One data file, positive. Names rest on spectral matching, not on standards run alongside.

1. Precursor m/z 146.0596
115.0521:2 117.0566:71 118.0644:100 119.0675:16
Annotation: The ion is C9H8NO+. Estimated probability 1.00. tR 5.7 min.
Annotated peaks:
- 117.0566: C8H7N+•
- 118.0644: C8H8N+ (CO lost)

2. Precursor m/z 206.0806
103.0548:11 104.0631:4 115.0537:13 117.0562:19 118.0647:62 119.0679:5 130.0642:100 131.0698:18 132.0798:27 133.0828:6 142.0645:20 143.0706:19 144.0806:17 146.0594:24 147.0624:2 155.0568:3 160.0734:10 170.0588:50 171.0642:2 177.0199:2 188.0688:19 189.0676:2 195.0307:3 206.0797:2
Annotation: C11H11NO3, seen as [M+H]+. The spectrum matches Indolelactic acid, O=C(O)C(O)Cc1c[nH]c2ccccc12 (MSI level 2). Class: Organoheterocyclic compounds / Indoles and derivatives. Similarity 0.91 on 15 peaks. tR 5.9 min.
Annotated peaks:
- 103.0548: C8H7+ (C3H5NO3 lost)
- 115.0537: C9H7+ (C2H5NO3 lost)
- 117.0562: C8H7N+•
- 118.0647: C8H8N+ from *c1c[nH]c2ccccc12
- 130.0642: C9H8N+ indolylmethyl (quinolinium)
- 132.0798: C9H10N+ from *Cc1c[nH]c2ccccc12
- 142.0645: C10H8N+ (CH2O2 + H2O lost)
- 144.0806: C10H10N+ (CH2O3 lost)
- 146.0594: C9H8NO+ (C2H4O2 lost)
- 170.0588: C11H8NO+ (2 H2O lost)
- 188.0688: C11H10NO2+ (H2O lost)
- 206.0797: C11H12NO3+ (precursor)

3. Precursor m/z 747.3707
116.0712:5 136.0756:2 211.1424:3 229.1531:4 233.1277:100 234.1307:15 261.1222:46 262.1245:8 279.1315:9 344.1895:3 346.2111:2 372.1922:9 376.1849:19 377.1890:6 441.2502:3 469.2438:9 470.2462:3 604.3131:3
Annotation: Ion C39H51N6O9+, likely [M+H]+ of C39H50N6O9; structure open. Likely class: Polypeptides. Estimated probability 0.96. tR 5.9 min.
Annotated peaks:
- 116.0712: C5H10NO2+
- 233.1277: C13H17N2O2+
- 261.1222: C14H17N2O3+
- 376.1849: C19H26N3O5+

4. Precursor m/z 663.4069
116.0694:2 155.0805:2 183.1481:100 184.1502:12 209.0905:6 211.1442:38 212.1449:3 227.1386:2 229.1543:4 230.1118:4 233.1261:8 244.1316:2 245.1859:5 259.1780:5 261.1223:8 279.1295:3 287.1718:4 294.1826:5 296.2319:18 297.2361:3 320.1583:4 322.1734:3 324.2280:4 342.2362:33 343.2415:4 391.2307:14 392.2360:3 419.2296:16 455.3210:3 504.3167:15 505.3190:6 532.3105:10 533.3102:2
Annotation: Ion C33H55N6O8+, likely [M+H]+ of C33H54N6O8; structure open. Likely class: Polypeptides. Estimated probability 0.98. tR 6.1 min.
Annotated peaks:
- 183.1481: C10H19N2O+
- 209.0905: C10H13N2O3+
- 211.1442: C11H19N2O2+
- 230.1118: C9H16N3O4+
- 245.1859: C12H25N2O3+
- 261.1223: C14H17N2O3+
- 296.2319: C16H30N3O2+
- 320.1583: C16H22N3O4+
- 419.2296: C21H31N4O5+
- 504.3167: C26H42N5O5+ (C7H13NO3 lost)
- 532.3105: C27H42N5O6+ (C6H13NO2 lost)

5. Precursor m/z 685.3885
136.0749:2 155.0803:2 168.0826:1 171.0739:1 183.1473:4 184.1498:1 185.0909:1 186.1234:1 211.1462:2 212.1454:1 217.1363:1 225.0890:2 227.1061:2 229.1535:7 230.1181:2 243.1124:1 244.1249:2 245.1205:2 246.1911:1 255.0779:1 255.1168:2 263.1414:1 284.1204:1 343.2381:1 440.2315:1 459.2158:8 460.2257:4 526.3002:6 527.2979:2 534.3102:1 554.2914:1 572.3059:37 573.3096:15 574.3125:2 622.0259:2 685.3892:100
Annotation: Ion C33H54N6NaO8+, likely [M+Na]+ of C33H54N6O8; structure open. Likely class: Polypeptides. This ion alone may not settle the call. Estimated probability 0.91. tR 6.1 min.
Annotated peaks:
- 136.0749: C8H10NO+
- 155.0803: C7H11N2O2+
- 227.1061: C15H15O2+
- 229.1535: C11H21N2O3+
- 230.1181: C14H16NO2+
- 685.3892: C33H54N6NaO8+ (precursor)

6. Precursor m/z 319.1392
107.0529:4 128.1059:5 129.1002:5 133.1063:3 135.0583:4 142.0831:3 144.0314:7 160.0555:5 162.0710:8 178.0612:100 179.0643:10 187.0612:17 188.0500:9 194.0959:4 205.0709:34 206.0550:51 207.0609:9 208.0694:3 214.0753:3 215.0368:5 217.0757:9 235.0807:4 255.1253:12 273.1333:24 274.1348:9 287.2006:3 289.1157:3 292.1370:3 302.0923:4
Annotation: Ion C15H19N4O4+, likely [M+H]+ of C15H18N4O4; structure open. Likely class: Carboxylic acids and derivatives. Estimated probability 0.95. tR 6.3 min.
Annotated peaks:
- 128.1059: C7H14NO+ (C8H5N3O3 lost)
- 178.0612: C8H8N3O2+ (C7H11NO2 lost)
- 187.0612: C9H7N4O+ (C6H12O3 lost)
- 205.0709: C9H9N4O2+ (C6H10O2 lost)
- 206.0550: C9H8N3O3+ (C6H11NO lost)
- 273.1333: C14H17N4O2+ (CH2O2 lost)

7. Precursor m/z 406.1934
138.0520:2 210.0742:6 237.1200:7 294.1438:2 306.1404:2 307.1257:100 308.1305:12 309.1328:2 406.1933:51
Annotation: Ion C18H29N3NaO6+, likely [M+Na]+ of C18H29N3O6; structure open. Estimated probability 0.99. tR 6.4 min.
Annotated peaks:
- 237.1200: C10H18N2NaO3+ (C8H11NO3 lost)
- 307.1257: C13H20N2NaO5+ (C5H9NO lost)
- 406.1933: C18H29N3NaO6+ (precursor)

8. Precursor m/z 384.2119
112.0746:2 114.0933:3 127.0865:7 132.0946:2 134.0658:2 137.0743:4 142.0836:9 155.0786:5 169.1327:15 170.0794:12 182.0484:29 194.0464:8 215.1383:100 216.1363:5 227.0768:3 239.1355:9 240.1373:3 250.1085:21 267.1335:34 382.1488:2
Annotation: Ion C18H30N3O6+, likely [M+H]+ of C18H29N3O6; structure open. Estimated probability 0.95. tR 6.4 min.
Annotated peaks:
- 127.0865: C6H11N2O+
- 169.1327: C9H17N2O+
- 215.1383: C10H19N2O3+ (C8H11NO3 lost)
- 216.1363: C14H18NO+ (C4H12N2O5 lost)
- 250.1085: C16H14N2O+•
- 267.1335: C13H19N2O4+ (C5H11NO2 lost)

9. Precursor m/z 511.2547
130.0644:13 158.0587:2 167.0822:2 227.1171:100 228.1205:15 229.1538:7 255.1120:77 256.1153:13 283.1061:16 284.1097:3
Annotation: Ion C27H35N4O6+, likely [M+H]+ of C27H34N4O6; structure open. Estimated probability 0.95. tR 6.5 min.
Annotated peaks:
- 130.0644: C9H8N+
- 227.1171: C14H15N2O+
- 229.1538: C11H21N2O3+
- 255.1120: C15H15N2O2+
- 283.1061: C16H15N2O3+

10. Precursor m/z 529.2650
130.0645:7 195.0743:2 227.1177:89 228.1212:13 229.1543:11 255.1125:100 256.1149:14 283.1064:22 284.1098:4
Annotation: The ion is C27H37N4O7+. This ion alone may not settle the call. Estimated probability 0.92. tR 6.5 min.
Annotated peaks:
- 130.0645: C9H8N+
- 227.1177: C14H15N2O+
- 229.1543: C11H21N2O3+
- 255.1125: C15H15N2O2+
- 283.1064: C16H15N2O3+

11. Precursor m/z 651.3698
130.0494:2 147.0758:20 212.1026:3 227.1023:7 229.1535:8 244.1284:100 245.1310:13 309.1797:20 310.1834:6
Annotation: The ion is C31H51N6O9+. Estimated probability 0.95. tR 6.9 min.
Annotated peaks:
- 147.0758: C5H11N2O3+
- 229.1535: C11H21N2O3+
- 244.1284: C10H18N3O4+

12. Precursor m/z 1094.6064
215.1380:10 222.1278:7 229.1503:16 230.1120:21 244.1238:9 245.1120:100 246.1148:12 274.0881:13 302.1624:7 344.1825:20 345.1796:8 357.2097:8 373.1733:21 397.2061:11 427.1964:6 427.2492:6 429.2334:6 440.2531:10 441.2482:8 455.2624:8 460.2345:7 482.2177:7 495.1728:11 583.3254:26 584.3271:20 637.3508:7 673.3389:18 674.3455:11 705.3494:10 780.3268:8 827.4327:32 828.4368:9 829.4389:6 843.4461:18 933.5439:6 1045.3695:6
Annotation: No confident match or formula. tR 6.9 min.

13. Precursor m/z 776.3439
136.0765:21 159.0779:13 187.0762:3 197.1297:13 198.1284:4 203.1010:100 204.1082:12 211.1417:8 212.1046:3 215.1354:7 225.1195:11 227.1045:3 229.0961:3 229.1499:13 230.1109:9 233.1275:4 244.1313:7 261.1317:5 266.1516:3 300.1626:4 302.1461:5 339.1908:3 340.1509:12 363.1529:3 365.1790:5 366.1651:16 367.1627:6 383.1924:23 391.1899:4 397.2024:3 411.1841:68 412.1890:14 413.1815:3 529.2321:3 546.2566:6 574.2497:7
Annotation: Ion C35H50N7O13+, likely [M+H]+ of C35H49N7O13; structure open. Likely class: Polypeptides. Estimated probability 0.91. tR 6.9 min.
Chance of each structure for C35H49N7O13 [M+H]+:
- CC(C)CC(NC(=O)C1CCC(=O)N1)C(=O)NC(CC(=O)O)C(=O)NC(C)C(=O)NC(Cc1ccc(O)cc1)C(=O)N1CCCC1C(=O)NC(CO)C(=O)O (in silico), p=10%
- not listed, p=90%
Annotated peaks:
- 159.0779: C9H9N3+•
- 203.1010: C8H15N2O4+
- 204.1082: C6H14N5O3+
- 225.1195: C6H17N4O5+
- 261.1317: C12H21O6+
- 383.1924: C17H27N4O6+

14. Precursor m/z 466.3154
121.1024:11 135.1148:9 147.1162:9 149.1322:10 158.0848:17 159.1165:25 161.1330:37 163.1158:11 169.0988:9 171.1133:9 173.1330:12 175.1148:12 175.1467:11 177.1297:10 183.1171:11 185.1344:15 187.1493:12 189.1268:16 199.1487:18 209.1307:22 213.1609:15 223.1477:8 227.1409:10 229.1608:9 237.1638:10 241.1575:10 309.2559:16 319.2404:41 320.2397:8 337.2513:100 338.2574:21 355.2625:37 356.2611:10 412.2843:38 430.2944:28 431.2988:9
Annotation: Level 2: glycohyocholic acid | C26H43NO6 | [M+H]+ | OC(=O)CNC(=O)CCC(C)C1CCC2C3C(O)C(O)C4CC(O)CCC4(C)C3CCC12C. Compound class: Lipids and lipid-like molecules / Steroids and steroid derivatives. tR 7.1 min.
Annotated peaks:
- 147.1162: C11H15+
- 149.1322: C11H17+
- 159.1165: C12H15+
- 173.1330: C13H17+
- 175.1467: C13H19+
- 189.1268: C13H17O+
- 199.1487: C15H19+
- 209.1307: C16H17+
- 223.1477: C17H19+
- 227.1409: C16H19O+
- 237.1638: C18H21+
- 241.1575: C17H21O+
- 309.2559: C23H33+ (C3H11NO6 lost)
- 319.2404: C24H31+ (C2H13NO6 lost)
- 337.2513: C24H33O+ (C2H11NO5 lost)
- 355.2625: C24H35O2+ (C2H9NO4 lost)
- 412.2843: C26H38NO3+ (3 H2O lost)
- 430.2944: C26H40NO4+ (2 H2O lost)

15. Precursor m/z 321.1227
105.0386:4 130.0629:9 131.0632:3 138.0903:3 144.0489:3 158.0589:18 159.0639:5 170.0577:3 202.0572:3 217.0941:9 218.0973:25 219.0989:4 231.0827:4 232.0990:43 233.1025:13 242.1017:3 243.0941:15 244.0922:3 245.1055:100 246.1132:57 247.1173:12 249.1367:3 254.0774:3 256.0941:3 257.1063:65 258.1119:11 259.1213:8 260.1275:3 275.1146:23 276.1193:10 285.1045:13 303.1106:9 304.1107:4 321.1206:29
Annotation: Ion C19H17N2O3+, likely [M+H]+ of C19H16N2O3; structure open. Likely class: Indoles and derivatives. Estimated probability 1.00. tR 7.4 min.
Chance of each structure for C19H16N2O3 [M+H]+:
- O=C(O)C(O)Cc1c(-c2c[nH]c3ccccc23)[nH]c2ccccc12 (in silico), p=15%
- O=C(O)C(O)C(c1c[nH]c2ccccc12)c1c[nH]c2ccccc12 (in silico), p=5%
- not listed, p=80%
Annotated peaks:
- 158.0589: C10H8NO+ (C9H9NO2 lost)
- 232.0990: C16H12N2+•
- 245.1055: C17H13N2+ (C2H4O3 lost)
- 257.1063: C18H13N2+ (CH2O2 + H2O lost)
- 259.1213: C18H15N2+ (CH2O3 lost)
- 303.1106: C19H15N2O2+ (H2O lost)
- 321.1206: C19H17N2O3+ (precursor)

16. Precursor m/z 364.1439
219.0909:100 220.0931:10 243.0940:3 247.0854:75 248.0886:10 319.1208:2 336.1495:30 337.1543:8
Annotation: Ion C24H18N3O+, likely [M+H]+ of C24H17N3O; structure open. Likely class: Indoles and derivatives. Estimated probability 0.99. tR 7.4 min.
Chance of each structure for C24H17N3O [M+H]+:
- Trisindoline, O=C1Nc2ccccc2C1(c1c[nH]c2ccccc12)c1c[nH]c2ccccc12, p=30%
- 3,3-bis(1H-indol-2-yl)-1H-indol-2-one, O=C1Nc2ccccc2C1(c1cc2ccccc2[nH]1)c1cc2ccccc2[nH]1, p=10%
- O=C1Nc2ccccc2C1(c1cc2ccccc2[nH]1)c1c[nH]c2ccccc12 (in silico), p=3%
- not listed, p=57%
Annotated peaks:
- 219.0909: C15H11N2+ (C9H7NO lost)
- 247.0854: C16H11N2O+ (C8H7N lost)
- 336.1495: C23H18N3+ (CO lost)

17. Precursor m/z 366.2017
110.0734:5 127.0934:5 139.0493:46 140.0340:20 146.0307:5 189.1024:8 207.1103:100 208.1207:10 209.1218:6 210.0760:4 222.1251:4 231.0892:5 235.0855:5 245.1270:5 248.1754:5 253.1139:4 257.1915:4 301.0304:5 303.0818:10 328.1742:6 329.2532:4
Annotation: Ion C18H28N3O5+, likely [M+H]+ of C18H27N3O5; structure open. Likely class: Carboxylic acids and derivatives. Estimated probability 0.93. tR 7.7 min.
Annotated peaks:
- 139.0493: C6H7N2O2+
- 140.0340: C6H6NO3+
- 189.1024: C11H13N2O+ (C7H15NO4 lost)
- 210.0760: C10H12NO4+ (C8H16N2O lost)
- 235.0855: C15H11N2O+ (C3H17NO4 lost)
- 245.1270: C14H17N2O2+ (C4H11NO3 lost)
- 248.1754: C14H22N3O+ (C4H6O4 lost)

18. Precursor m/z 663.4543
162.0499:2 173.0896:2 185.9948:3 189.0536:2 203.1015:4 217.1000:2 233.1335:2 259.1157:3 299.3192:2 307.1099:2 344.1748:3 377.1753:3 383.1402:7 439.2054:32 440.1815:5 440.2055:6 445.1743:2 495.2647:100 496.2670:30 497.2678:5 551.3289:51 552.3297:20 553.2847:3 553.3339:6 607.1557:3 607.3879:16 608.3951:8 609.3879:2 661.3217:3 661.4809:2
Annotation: Tris(2,4-di-tert-butylphenyl)phosphate, C42H63O4P, [M+H]+, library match (level 2). SMILES CC(C)(C)c1ccc(OP(=O)(Oc2ccc(C(C)(C)C)cc2C(C)(C)C)Oc2ccc(C(C)(C)C)cc2C(C)(C)C)c(C(C)(C)C)c1. Compound class: Organic phosphoric acids and derivatives. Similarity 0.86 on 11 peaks. tR 10.2 min.
Annotated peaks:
- 383.1402: C22H24O4P+
- 495.2647: C30H40O4P+ (C12H24 lost)
- 551.3289: C34H48O4P+ (C8H16 lost)
- 607.3879: C38H56O4P+ (C4H8 lost)

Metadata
Organism or sample type: Staphylococcus aureus
Mass spectrometer: maXis
Strain: JE2
Method: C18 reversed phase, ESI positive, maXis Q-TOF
Medium: BHI liquid medium
Setting: anaerobic culture
Treatment: monoculture
Material: culture supernatant XAD16 extract
Title: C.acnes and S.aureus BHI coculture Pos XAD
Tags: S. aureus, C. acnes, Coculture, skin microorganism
